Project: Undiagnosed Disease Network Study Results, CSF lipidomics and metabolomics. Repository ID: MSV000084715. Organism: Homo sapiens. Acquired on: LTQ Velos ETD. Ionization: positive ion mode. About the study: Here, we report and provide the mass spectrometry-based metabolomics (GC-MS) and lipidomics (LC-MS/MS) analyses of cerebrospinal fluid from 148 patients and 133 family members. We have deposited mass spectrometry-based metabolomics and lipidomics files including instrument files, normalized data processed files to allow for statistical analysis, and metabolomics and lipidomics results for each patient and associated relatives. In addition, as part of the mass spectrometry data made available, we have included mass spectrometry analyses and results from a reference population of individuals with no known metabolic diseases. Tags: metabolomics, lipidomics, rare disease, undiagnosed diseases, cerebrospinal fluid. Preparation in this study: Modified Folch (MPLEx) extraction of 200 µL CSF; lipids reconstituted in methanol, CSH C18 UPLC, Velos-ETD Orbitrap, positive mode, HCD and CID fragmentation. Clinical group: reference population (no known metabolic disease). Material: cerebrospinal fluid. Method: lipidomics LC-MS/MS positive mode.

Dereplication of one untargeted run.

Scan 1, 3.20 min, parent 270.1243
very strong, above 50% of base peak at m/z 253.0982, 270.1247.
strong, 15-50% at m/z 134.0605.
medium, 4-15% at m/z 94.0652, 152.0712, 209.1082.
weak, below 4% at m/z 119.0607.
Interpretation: Likely formula C15H15N3O2 ([M+H]+, ion C15H16N3O2+). Likely class: Benzene and substituted derivatives.

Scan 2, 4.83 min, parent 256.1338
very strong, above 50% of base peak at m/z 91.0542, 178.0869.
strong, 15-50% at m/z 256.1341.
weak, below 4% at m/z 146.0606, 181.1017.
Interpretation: Likely formula C16H17NO2 ([M+H]+, ion C16H18NO2+).

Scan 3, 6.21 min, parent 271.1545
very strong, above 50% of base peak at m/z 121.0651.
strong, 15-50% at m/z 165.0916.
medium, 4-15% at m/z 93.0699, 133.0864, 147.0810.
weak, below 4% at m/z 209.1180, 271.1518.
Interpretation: The ion is C14H23O5+. Likely class: Phenol ethers.

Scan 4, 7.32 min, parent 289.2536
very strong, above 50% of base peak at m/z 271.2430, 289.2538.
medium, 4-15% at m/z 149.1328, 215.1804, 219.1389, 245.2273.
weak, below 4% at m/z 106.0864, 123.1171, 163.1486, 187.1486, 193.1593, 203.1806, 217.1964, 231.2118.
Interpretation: The ion is C20H33O+.

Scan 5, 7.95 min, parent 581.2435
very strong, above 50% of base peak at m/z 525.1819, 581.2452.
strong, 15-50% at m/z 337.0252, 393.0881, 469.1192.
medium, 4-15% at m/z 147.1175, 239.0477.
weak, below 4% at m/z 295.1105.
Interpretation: Formula only (level 4): ion C28H31F2N8O4+; adduct uncertain.

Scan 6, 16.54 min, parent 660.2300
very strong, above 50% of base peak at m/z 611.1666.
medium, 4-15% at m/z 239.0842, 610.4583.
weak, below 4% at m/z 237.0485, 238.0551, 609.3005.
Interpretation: Level 4: C33H32F2N7O4P | [M+H]+.

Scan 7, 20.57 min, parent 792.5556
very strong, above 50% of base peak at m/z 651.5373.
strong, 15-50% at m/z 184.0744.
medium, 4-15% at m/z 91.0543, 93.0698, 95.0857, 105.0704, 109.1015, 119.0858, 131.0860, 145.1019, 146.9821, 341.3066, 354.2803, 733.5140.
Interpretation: The ion is C45H79NO8P+. Likely class: Glycerophospholipids.

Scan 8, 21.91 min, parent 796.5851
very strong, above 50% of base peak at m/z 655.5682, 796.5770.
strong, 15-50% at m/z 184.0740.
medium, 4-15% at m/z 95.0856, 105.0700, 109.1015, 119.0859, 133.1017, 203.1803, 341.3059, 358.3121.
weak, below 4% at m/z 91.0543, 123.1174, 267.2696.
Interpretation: Level 4: C45H83NO8P+.
